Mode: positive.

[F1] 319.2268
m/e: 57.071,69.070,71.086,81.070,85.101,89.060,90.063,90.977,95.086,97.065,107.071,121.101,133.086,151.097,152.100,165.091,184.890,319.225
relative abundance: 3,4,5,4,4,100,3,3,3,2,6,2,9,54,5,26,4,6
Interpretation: Ion C20H31O3+, likely [M+H]+ of C20H30O3; structure open. (p = 0.91). tR 360 s.
Annotated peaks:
  319.225 precursor
  165.091 C10H13O2+
  107.071 C4H11O3+
  81.070 C6H9+
  71.086 C5H11+
  69.070 C5H9+
Candidates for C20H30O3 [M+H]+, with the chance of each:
  CC(=O)C(C)CCCC1(C)CCc2c(C)c(O)c(C)c(C)c2O1, p=0.17
  Cc1c(C)c2c(c(C)c1O)CCC(C)(CC1CC(C)CCO1)O2, p=0.11
  Cc1c(C)c2c(c(C)c1O)CC(C)C(C)(C1CC(C)CCO1)O2, p=0.07
  not listed, p=0.65

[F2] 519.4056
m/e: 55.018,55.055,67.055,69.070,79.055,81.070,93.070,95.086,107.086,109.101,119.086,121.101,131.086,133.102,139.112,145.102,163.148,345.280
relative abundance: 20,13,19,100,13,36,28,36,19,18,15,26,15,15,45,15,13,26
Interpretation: Tentative composition C32H55O5+. (p = 0.74). tR 368 s.
Annotated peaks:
  345.280 C23H37O2+
  163.148 C12H19+
  145.102 C11H13+
  139.112 C9H15O+
  133.102 C10H13+
  131.086 C10H11+
  121.101 C9H13+
  119.086 C9H11+
  109.101 C8H13+
  107.086 C8H11+
  95.086 C7H11+
  93.070 C7H9+
  81.070 C6H9+
  79.055 C6H7+
  69.070 C5H9+
  67.055 C5H7+
  55.055 C4H7+
  55.018 C3H3O+

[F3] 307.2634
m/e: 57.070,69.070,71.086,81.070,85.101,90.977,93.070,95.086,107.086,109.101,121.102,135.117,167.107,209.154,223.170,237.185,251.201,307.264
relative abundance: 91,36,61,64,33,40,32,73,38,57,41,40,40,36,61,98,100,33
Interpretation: Ion formula C20H35O2+; adduct and structure open. (p = 1.00). tR 342 s.
Annotated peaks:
  307.264 precursor
  251.201 C16H27O2+ (C4H8 lost)
  237.185 C15H25O2+ (C5H10 lost)
  223.170 C14H23O2+ (C6H12 lost)
  209.154 C13H21O2+ (C7H14 lost)
  167.107 C10H15O2+
  135.117 C10H15+
  121.102 C9H13+
  109.101 C8H13+
  107.086 C8H11+
  95.086 C7H11+
  93.070 C7H9+
  85.101 C6H13+
  81.070 C6H9+
  71.086 C5H11+
  69.070 C5H9+
  57.070 C4H9+

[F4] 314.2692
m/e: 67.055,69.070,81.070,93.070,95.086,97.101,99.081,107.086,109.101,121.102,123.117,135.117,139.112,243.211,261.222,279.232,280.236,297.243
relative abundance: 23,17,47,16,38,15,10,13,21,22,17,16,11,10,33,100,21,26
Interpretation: Ion formula C18H36NO3+; adduct and structure open. (p = 1.00). tR 350 s.
Annotated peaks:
  297.243 C18H33O3+ (NH3 lost)
  279.232 C18H31O2+ (H2O + NH3 lost)
  261.222 C18H29O+ (2 H2O + NH3 lost)
  243.211 C18H27+ (H9NO3 lost)
  139.112 C9H15O+
  135.117 C10H15+
  123.117 C9H15+
  121.102 C9H13+
  109.101 C8H13+
  107.086 C8H11+
  99.081 C6H11O+
  97.101 C7H13+
  95.086 C7H11+
  93.070 C7H9+
  81.070 C6H9+
  69.070 C5H9+
  67.055 C5H7+

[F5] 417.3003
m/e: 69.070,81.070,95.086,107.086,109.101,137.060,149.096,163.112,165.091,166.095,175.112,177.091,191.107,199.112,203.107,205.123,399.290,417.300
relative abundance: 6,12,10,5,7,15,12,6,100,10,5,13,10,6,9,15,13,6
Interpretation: Ion formula C26H41O4+; adduct and structure open. (p = 1.00). tR 357 s.
Annotated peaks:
  417.300 precursor
  399.290 C26H39O3+ (H2O lost)
  205.123 C13H17O2+
  203.107 C13H15O2+
  199.112 C14H15O+
  191.107 C12H15O2+
  177.091 C11H13O2+
  175.112 C12H15O+
  165.091 C10H13O2+
  163.112 C11H15O+
  149.096 C10H13O+
  137.060 C8H9O2+
  109.101 C8H13+
  107.086 C8H11+
  95.086 C7H11+
  81.070 C6H9+
  69.070 C5H9+

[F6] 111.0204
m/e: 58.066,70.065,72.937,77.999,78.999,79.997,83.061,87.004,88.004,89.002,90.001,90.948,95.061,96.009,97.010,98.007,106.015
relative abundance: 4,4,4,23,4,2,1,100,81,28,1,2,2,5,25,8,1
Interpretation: No annotation. tR 370 s.

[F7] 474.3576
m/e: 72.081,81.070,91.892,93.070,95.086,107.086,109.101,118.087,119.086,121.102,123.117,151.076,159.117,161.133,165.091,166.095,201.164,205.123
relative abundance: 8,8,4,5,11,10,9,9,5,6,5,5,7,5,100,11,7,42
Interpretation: Ion C29H48NO4+, likely [M+NH4]+ of C29H44O4; structure open. (p = 0.92). tR 342 s.
Annotated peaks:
  205.123 C13H17O2+
  201.164 C15H21+
  165.091 C10H13O2+
  161.133 C12H17+
  159.117 C12H15+
  151.076 C9H11O2+
  123.117 C9H15+
  121.102 C9H13+
  119.086 C9H11+
  109.101 C8H13+
  107.086 C8H11+
  95.086 C7H11+
  93.070 C7H9+
  81.070 C6H9+
Candidates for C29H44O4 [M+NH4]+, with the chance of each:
  CC(=CCCC(C)=CCCC1(C)CCc2c(C)c(O)c(C)c(C)c2O1)CCC=C(CO)CO, p=0.15
  not listed, p=0.85

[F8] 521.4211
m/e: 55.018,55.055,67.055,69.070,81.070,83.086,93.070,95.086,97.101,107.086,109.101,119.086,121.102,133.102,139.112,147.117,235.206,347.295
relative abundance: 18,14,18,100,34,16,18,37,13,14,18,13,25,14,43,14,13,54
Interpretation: Ion formula C32H57O5+; adduct and structure open. (p = 0.93). tR 389 s.
Annotated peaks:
  347.295 C23H39O2+
  235.206 C16H27O+
  147.117 C11H15+
  139.112 C9H15O+
  133.102 C10H13+
  121.102 C9H13+
  119.086 C9H11+
  109.101 C8H13+
  107.086 C8H11+
  97.101 C7H13+
  95.086 C7H11+
  93.070 C7H9+
  83.086 C6H11+
  81.070 C6H9+
  69.070 C5H9+
  67.055 C5H7+
  55.055 C4H7+
  55.018 C3H3O+

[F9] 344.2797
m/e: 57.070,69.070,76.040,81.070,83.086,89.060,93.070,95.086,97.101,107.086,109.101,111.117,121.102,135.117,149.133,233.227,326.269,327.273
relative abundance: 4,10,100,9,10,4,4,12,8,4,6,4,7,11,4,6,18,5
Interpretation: Ion formula C19H38NO4+; adduct and structure open. (p = 1.00). tR 348 s.
Annotated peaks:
  326.269 C19H36NO3+ (H2O lost)
  233.227 C17H29+
  149.133 C11H17+
  135.117 C10H15+
  121.102 C9H13+
  111.117 C8H15+
  109.101 C8H13+
  107.086 C8H11+
  97.101 C7H13+
  95.086 C7H11+
  93.070 C7H9+
  83.086 C6H11+
  81.070 C6H9+
  76.040 C2H6NO2+
  69.070 C5H9+
  57.070 C4H9+

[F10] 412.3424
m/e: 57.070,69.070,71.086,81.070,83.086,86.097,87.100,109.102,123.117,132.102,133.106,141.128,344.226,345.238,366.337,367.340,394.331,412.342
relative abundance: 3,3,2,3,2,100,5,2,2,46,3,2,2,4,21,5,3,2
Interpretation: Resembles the [M+H]+ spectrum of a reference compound (CCCCCCCCCCCCCCC(=O)NC(CC(C)C)C(=O)O, m/z 356.3159); the precursor differs by +C3H4O. So [M+H]+ of C24H45NO4. Treat the relationship as a lead only. tR 368 s.
Annotated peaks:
  412.342 precursor
  366.337 C23H44NO2+ (CH2O2 lost)
  141.128 C9H17O+
  132.102 C6H14NO2+
  123.117 C9H15+
  109.102 C8H13+
  86.097 C5H12N+
  83.086 C6H11+
  81.070 C6H9+
  71.086 C5H11+
  69.070 C5H9+
  57.070 C4H9+

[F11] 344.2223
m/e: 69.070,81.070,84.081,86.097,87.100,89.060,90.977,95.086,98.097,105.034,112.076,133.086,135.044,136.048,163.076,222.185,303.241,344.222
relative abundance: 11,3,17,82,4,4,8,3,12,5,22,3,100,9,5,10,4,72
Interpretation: C21H29NO3, seen as [M+H]+. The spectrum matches Piperolein B, O=C(CCCCCCC=Cc1ccc2c(c1)OCO2)N1CCCCC1 (MSI level 2). tR 341 s.
Annotated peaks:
  344.222 precursor
  222.185 C14H24NO+
  135.044 C8H7O2+
  112.076 C6H10NO+
  98.097 C6H12N+
  86.097 C5H12N+
  84.081 C5H10N+ tetrahydropyridinium (piperidine type)
  69.070 C5H9+

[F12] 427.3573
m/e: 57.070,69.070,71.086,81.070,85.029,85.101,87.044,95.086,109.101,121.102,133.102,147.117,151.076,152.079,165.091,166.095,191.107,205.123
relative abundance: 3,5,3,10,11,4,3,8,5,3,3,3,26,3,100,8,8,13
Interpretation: Ion formula C29H47O2+; adduct and structure open. (p = 1.00). tR 354 s.
Annotated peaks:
  205.123 C13H17O2+
  191.107 C12H15O2+
  165.091 C10H13O2+
  151.076 C9H11O2+
  109.101 C8H13+
  95.086 C7H11+
  85.029 C4H5O2+
  81.070 C6H9+
  69.070 C5H9+
Candidates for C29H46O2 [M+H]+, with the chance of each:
  CC(C)=CCCC(C)=CCCC(C)CCCC1(C)CCc2c(C)c(O)c(C)c(C)c2O1, p=0.46
  CC(C)=CCCC(C)=CCCC(C)=CCCC(C)CCc1c(C)c(O)c(C)c(C)c1O, p=0.06
  not listed, p=0.48

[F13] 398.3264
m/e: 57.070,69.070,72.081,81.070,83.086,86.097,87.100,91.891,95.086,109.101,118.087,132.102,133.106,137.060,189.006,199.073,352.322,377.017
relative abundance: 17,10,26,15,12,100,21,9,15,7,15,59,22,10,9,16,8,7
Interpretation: Ion formula C23H44NO4+; adduct and structure open. Likely class: Carboxylic acids and derivatives. (p = 0.99). tR 359 s.
Annotated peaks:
  352.322 C22H42NO2+ (CH2O2 lost)
  137.060 C8H9O2+
  132.102 C6H14NO2+
  118.087 C5H12NO2+
  109.101 C8H13+
  95.086 C7H11+
  86.097 C5H12N+
  83.086 C6H11+
  81.070 C6H9+
  72.081 C4H10N+
  69.070 C5H9+
  57.070 C4H9+

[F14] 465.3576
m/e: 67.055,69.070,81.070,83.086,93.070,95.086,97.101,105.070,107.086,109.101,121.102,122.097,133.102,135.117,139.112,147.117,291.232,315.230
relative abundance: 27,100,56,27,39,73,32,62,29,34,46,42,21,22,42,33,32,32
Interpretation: Tentative composition C28H49O5+. (p = 0.70). tR 341 s.
Annotated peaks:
  291.232 C19H31O2+
  147.117 C11H15+
  139.112 C9H15O+
  135.117 C10H15+
  133.102 C10H13+
  121.102 C9H13+
  109.101 C8H13+
  107.086 C8H11+
  105.070 C8H9+
  97.101 C7H13+
  95.086 C7H11+
  93.070 C7H9+
  83.086 C6H11+
  81.070 C6H9+
  69.070 C5H9+
  67.055 C5H7+

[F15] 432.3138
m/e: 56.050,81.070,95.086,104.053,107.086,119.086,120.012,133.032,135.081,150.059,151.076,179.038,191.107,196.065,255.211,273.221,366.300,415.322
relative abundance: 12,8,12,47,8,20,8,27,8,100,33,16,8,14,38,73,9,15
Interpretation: Ion C23H46NO4S+, likely [M+H]+ of C23H45NO4S; structure open. (p = 0.92). tR 346 s.
Annotated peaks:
  366.300 C22H40NO3+ (CH6OS lost)
  196.065 C6H14NO4S+
  191.107 C12H15O2+
  179.038 C6H11O4S+
  151.076 C9H11O2+
  150.059 C5H12NO2S+
  135.081 C9H11O+
  133.032 C5H9O2S+
  120.012 C3H6NO2S+
  119.086 C9H11+
  107.086 C8H11+
  104.053 C4H10NS+
  95.086 C7H11+
  81.070 C6H9+
  56.050 C3H6N+

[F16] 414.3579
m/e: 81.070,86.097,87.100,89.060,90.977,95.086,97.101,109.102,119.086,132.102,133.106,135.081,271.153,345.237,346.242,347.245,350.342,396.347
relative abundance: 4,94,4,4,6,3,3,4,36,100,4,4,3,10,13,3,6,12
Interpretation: Ion formula C24H48NO4+; adduct and structure open. Likely class: Carboxylic acids and derivatives. (p = 1.00). tR 360 s.
Annotated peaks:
  396.347 C24H46NO3+ (H2O lost)
  350.342 C23H44NO+ (CH2O2 + H2O lost)
  132.102 C6H14NO2+
  119.086 C9H11+
  86.097 C5H12N+
  81.070 C6H9+

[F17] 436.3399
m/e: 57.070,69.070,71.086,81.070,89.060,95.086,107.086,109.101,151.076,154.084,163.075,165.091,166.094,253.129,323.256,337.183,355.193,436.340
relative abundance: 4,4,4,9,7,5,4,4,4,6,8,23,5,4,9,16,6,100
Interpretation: Ion C24H47NNaO4+, likely [M+Na]+ of C24H47NO4; structure open. Another ion of the same compound would help confirm this. (p = 0.92). tR 359 s.
Annotated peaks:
  436.340 precursor
  323.256 C18H36NaO3+
  165.091 C10H13O2+
  163.075 C10H11O2+
  154.084 C6H13NNaO2+
  151.076 C9H11O2+
  109.101 C8H13+
  107.086 C8H11+
  95.086 C7H11+
  81.070 C6H9+
  71.086 C5H11+
  69.070 C5H9+
  57.070 C4H9+

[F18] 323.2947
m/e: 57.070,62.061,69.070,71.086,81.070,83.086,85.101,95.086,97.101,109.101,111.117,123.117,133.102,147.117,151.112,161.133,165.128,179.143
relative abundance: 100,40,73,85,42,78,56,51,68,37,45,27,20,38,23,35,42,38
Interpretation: Ion formula C21H39O2+; adduct and structure open. (p = 1.00). tR 361 s.
Annotated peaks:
  179.143 C12H19O+
  165.128 C11H17O+
  161.133 C12H17+
  151.112 C10H15O+
  147.117 C11H15+
  133.102 C10H13+
  123.117 C9H15+
  111.117 C8H15+
  109.101 C8H13+
  97.101 C7H13+
  95.086 C7H11+
  85.101 C6H13+
  83.086 C6H11+
  81.070 C6H9+
  71.086 C5H11+
  69.070 C5H9+
  57.070 C4H9+

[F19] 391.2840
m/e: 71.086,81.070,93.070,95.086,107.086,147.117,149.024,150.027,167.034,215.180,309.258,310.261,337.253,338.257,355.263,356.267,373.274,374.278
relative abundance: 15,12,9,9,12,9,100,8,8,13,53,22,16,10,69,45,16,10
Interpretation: Ion formula C24H39O4+; adduct and structure open. Likely class: Steroids and steroid derivatives. (p = 1.00). tR 364 s.
Annotated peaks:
  373.274 C24H37O3+ (H2O lost)
  355.263 C24H35O2+ (2 H2O lost)
  337.253 C24H33O+ (3 H2O lost)
  309.258 C23H33+ (CH6O4 lost)
  215.180 C16H23+
  167.034 C8H7O4+
  149.024 C8H5O3+
  147.117 C11H15+
  107.086 C8H11+
  95.086 C7H11+
  93.070 C7H9+
  81.070 C6H9+
  71.086 C5H11+

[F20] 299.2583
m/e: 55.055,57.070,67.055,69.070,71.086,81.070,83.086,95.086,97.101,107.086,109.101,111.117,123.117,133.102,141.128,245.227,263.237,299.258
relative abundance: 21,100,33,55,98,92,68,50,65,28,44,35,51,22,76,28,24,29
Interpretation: Ion formula C18H35O3+; adduct and structure open. (p = 1.00). tR 367 s.
Annotated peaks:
  299.258 precursor
  263.237 C18H31O+ (2 H2O lost)
  245.227 C18H29+ (3 H2O lost)
  141.128 C9H17O+
  133.102 C10H13+
  123.117 C9H15+
  111.117 C8H15+
  109.101 C8H13+
  107.086 C8H11+
  97.101 C7H13+
  95.086 C7H11+
  83.086 C6H11+
  81.070 C6H9+
  71.086 C5H11+
  69.070 C5H9+
  67.055 C5H7+
  57.070 C4H9+
  55.055 C4H7+

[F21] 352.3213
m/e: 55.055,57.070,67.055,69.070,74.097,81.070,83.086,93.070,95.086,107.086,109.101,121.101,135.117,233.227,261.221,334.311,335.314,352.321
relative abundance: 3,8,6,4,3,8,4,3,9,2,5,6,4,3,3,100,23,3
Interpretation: Ion formula C22H42NO2+; adduct and structure open. (p = 0.98). tR 352 s.
Annotated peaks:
  352.321 precursor
  334.311 C22H40NO+ (H2O lost)
  135.117 C10H15+
  121.101 C9H13+
  109.101 C8H13+
  95.086 C7H11+
  81.070 C6H9+
  67.055 C5H7+
  57.070 C4H9+

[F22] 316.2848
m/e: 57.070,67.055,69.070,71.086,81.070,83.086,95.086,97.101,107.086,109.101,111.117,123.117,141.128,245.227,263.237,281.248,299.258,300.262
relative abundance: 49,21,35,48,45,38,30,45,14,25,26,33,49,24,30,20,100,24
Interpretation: Ion formula C18H38NO3+; adduct and structure open. (p = 1.00). tR 367 s.
Annotated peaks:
  299.258 C18H35O3+ (NH3 lost)
  281.248 C18H33O2+ (H2O + NH3 lost)
  263.237 C18H31O+ (2 H2O + NH3 lost)
  245.227 C18H29+ (H9NO3 lost)
  141.128 C9H17O+
  123.117 C9H15+
  111.117 C8H15+
  109.101 C8H13+
  107.086 C8H11+
  97.101 C7H13+
  95.086 C7H11+
  83.086 C6H11+
  81.070 C6H9+
  71.086 C5H11+
  69.070 C5H9+
  67.055 C5H7+
  57.070 C4H9+

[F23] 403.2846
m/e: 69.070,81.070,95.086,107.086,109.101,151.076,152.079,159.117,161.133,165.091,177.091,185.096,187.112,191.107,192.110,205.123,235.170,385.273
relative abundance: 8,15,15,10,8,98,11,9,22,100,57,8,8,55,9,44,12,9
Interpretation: Ion formula C25H39O4+; adduct and structure open. Likely class: Prenol lipids. (p = 0.99). tR 341 s.
Annotated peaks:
  385.273 C25H37O3+ (H2O lost)
  235.170 C15H23O2+
  205.123 C13H17O2+
  191.107 C12H15O2+
  187.112 C13H15O+
  185.096 C13H13O+
  177.091 C11H13O2+
  165.091 C10H13O2+
  161.133 C12H17+
  159.117 C12H15+
  151.076 C9H11O2+
  109.101 C8H13+
  107.086 C8H11+
  95.086 C7H11+
  81.070 C6H9+
  69.070 C5H9+

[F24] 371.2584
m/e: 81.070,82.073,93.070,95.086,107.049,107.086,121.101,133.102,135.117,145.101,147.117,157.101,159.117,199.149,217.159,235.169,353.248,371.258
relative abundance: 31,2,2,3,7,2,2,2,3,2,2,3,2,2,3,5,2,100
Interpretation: Ion C24H35O3+, likely [M+H]+ of C24H34O3; structure open. (p = 0.76). tR 347 s.
Annotated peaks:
  371.258 precursor
  353.248 C24H33O2+ (H2O lost)
  235.169 C15H23O2+
  217.159 C15H21O+
  199.149 C15H19+
  159.117 C12H15+
  157.101 C12H13+
  147.117 C11H15+
  145.101 C11H13+
  135.117 C10H15+
  133.102 C10H13+
  121.101 C9H13+
  107.086 C8H11+
  107.049 C7H7O+
  95.086 C7H11+
  93.070 C7H9+
  81.070 C6H9+
Candidates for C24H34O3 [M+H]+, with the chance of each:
  CC(CCC(=O)O)C1CCC2C3C(=O)C=C4C=CCCC4(C)C3CCC12C (in silico), p=0.11
  CC12CCC(O)CC1=CC(=O)C1C2CCC2(C)C1CC(O)C2C1=CCCC1, p=0.10
  CC(CCC(=O)O)C1CCC2C3=CC=C4CC(=O)CCC4(C)C3CCC21C, p=0.06
  not listed, p=0.73

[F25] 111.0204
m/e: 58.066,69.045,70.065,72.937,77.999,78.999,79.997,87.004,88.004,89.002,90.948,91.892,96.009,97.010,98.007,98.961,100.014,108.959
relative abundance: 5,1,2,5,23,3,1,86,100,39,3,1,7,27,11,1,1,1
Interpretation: Unknown. tR 381 s.

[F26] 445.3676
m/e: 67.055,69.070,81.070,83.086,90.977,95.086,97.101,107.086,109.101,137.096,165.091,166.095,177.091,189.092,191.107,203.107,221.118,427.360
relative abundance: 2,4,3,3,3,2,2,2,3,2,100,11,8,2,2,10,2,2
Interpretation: Ion formula C29H49O3+; adduct and structure open. Likely class: Prenol lipids. (p = 1.00). tR 382 s.
Annotated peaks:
  203.107 C13H15O2+
  177.091 C11H13O2+
  165.091 C10H13O2+
  69.070 C5H9+

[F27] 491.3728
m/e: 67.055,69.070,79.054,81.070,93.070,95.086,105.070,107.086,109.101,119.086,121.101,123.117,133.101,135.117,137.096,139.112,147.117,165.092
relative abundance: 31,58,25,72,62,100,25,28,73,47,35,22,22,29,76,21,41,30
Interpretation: Level 3: related to the [M+H]+ ion of Panaxatriol, CC1(C)CCCC(C)(C2CCC3(C)C2C(O)CC2C4(C)CCC(O)C(C)(C)C4C(O)CC23C)O1, with +O -H2 (+13.9793 Da). Likely C30H50O5, observed as [M+H]+. Treat the relationship as a lead only. tR 356 s.
Annotated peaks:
  165.092 C10H13O2+
  147.117 C11H15+
  137.096 C9H13O+
  135.117 C10H15+
  133.101 C10H13+
  123.117 C9H15+
  121.101 C9H13+
  119.086 C9H11+
  109.101 C8H13+
  107.086 C8H11+
  105.070 C8H9+
  95.086 C7H11+
  93.070 C7H9+
  81.070 C6H9+
  79.054 C6H7+
  69.070 C5H9+
  67.055 C5H7+

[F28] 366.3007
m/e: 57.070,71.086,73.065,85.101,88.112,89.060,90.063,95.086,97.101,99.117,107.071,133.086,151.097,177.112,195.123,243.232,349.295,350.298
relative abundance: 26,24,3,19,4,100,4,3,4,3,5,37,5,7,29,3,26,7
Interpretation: Ion formula C22H40NO3+; adduct and structure open. (p = 0.99). tR 344 s.
Annotated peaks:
  107.071 C4H11O3+
  88.112 C5H14N+
  85.101 C6H13+
  71.086 C5H11+
  57.070 C4H9+

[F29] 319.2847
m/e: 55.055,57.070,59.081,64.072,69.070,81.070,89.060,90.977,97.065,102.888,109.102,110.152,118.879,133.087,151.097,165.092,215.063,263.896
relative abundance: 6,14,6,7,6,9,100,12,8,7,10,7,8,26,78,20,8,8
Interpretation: Ion C18H39O4+, likely [M+H]+ of C18H38O4; structure open. (p = 0.92). tR 361 s.
Annotated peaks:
  151.097 C6H15O4+
  109.102 C8H13+
  97.065 C6H9O+
  81.070 C6H9+
  69.070 C5H9+
  57.070 C4H9+
  55.055 C4H7+
Candidates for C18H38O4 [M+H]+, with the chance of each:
  Triethylene Glycol Monododecyl Ether, CCCCCCCCCCCCOCCOCCOCCO, p=0.30
  not listed, p=0.70

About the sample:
Organism or sample type: Homo sapiens
Mass spectrometer: Q Exactive
Preparation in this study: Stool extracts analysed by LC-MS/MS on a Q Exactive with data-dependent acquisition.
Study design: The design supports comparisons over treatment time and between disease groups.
Clinical group: inflammatory bowel disease
Material: feces
Time: week 4
Data set: Untargeted Metabolomics Samples UCSD
Keywords: untargeted metabolomics, LCMS
Repository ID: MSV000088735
